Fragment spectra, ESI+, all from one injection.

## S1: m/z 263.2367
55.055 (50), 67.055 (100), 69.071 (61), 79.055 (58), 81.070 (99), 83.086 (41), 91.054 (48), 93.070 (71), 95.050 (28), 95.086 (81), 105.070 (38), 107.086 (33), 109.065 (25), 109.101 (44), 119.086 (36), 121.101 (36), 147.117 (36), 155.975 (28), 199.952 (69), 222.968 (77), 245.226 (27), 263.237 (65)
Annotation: Precursor ion composition C18H31O+; no structure assigned. It comes off at 5.8 min.
Peak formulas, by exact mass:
- 55.055: C4H7+
- 67.055: C5H7+
- 69.071: C5H9+
- 79.055: C6H7+
- 81.070: C6H9+
- 83.086: C6H11+
- 91.054: C7H7+
- 93.070: C7H9+
- 95.050: C6H7O+
- 95.086: C7H11+
- 105.070: C8H9+
- 107.086: C8H11+
- 109.065: C7H9O+
- 109.101: C8H13+
- 119.086: C9H11+
- 121.101: C9H13+
- 147.117: C11H15+
- 263.237: C18H31O+ precursor

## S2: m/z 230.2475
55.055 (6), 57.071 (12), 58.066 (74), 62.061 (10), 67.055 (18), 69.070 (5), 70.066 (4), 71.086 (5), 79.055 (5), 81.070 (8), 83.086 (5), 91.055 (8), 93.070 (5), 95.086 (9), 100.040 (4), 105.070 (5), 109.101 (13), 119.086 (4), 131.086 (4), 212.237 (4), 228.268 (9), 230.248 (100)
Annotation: Composition C14H32NO+; not identified further. It comes off at 2.7 min.
Peak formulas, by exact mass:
- 55.055: C4H7+
- 57.071: C4H9+
- 67.055: C5H7+
- 69.070: C5H9+
- 71.086: C5H11+
- 81.070: C6H9+
- 83.086: C6H11+
- 95.086: C7H11+
- 109.101: C8H13+
- 230.248: C14H32NO+ precursor

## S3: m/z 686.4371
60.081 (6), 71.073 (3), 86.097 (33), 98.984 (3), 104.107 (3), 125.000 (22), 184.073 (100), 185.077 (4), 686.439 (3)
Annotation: Composition C34H66NNaO9P+; not identified further. Likely class: Glycerophospholipids. Another ion of the same compound would help confirm this. It comes off at 3.0 min.
Peak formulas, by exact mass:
- 60.081: C3H10N+
- 86.097: C5H12N+
- 686.439: C34H66NNaO9P+ precursor

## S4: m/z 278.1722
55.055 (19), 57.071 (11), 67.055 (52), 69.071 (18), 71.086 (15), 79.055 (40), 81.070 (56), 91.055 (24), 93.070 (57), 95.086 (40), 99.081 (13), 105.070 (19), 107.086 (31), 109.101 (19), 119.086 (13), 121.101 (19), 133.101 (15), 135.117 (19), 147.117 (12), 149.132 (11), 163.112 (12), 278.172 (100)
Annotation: Composition C14H25NNaO3+; not identified further. Another ion of the same compound would help confirm this. It comes off at 2.8 min.
Peak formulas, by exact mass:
- 55.055: C4H7+
- 57.071: C4H9+
- 67.055: C5H7+
- 69.071: C5H9+
- 71.086: C5H11+
- 79.055: C6H7+
- 81.070: C6H9+
- 91.055: C7H7+
- 93.070: C7H9+
- 95.086: C7H11+
- 99.081: C6H11O+
- 105.070: C8H9+
- 107.086: C8H11+
- 109.101: C8H13+
- 119.086: C9H11+
- 121.101: C9H13+
- 133.101: C10H13+
- 135.117: C10H15+
- 147.117: C11H15+
- 149.132: C11H17+
- 163.112: C11H15O+
- 278.172: C14H25NNaO3+ precursor

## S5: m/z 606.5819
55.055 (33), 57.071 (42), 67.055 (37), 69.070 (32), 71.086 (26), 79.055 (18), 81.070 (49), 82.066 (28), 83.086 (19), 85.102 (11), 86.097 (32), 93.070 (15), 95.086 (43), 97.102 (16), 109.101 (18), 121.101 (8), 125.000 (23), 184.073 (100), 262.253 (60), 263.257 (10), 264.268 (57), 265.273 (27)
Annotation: ceramide; Cer 39:2;O2; C39H75NO3; [M+H]+. It comes off at 4.4 min.
Peak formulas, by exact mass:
- 55.055: C4H7+
- 57.071: C4H9+
- 67.055: C5H7+
- 69.070: C5H9+
- 71.086: C5H11+
- 79.055: C6H7+
- 81.070: C6H9+
- 82.066: C5H8N+
- 83.086: C6H11+
- 85.102: C6H13+
- 93.070: C7H9+
- 95.086: C7H11+
- 97.102: C7H13+
- 109.101: C8H13+
- 121.101: C9H13+
- 262.253: C18H32N+
- 264.268: C18H34N+

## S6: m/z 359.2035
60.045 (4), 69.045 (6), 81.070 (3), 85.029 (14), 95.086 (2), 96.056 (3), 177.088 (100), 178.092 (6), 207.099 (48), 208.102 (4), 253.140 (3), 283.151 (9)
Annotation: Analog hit: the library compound | COCN(CO)c1nc(N(COC)COC)nc(N(COC)COC)n1 | [M+H]+ | delta -18.0106 | -H2O. That gives C14H27N6O5+. The formula is firmer than the structure. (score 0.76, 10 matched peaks). It comes off at 2.5 min.
Peak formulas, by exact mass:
- 81.070: C6H9+
- 95.086: C7H11+
- 207.099: C7H15N2O5+
- 253.140: C10H17N6O2+

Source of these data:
Organism: Mus musculus
Mass spectrometer: Q Exactive
Extract: methanol-water (1:1)
Latitude and longitude as deposited: 35.19 N, 97.44 W
Material: heart slices
Method: C8 column, positive mode, Q Exactive
Treatment: carnitine
Dataset: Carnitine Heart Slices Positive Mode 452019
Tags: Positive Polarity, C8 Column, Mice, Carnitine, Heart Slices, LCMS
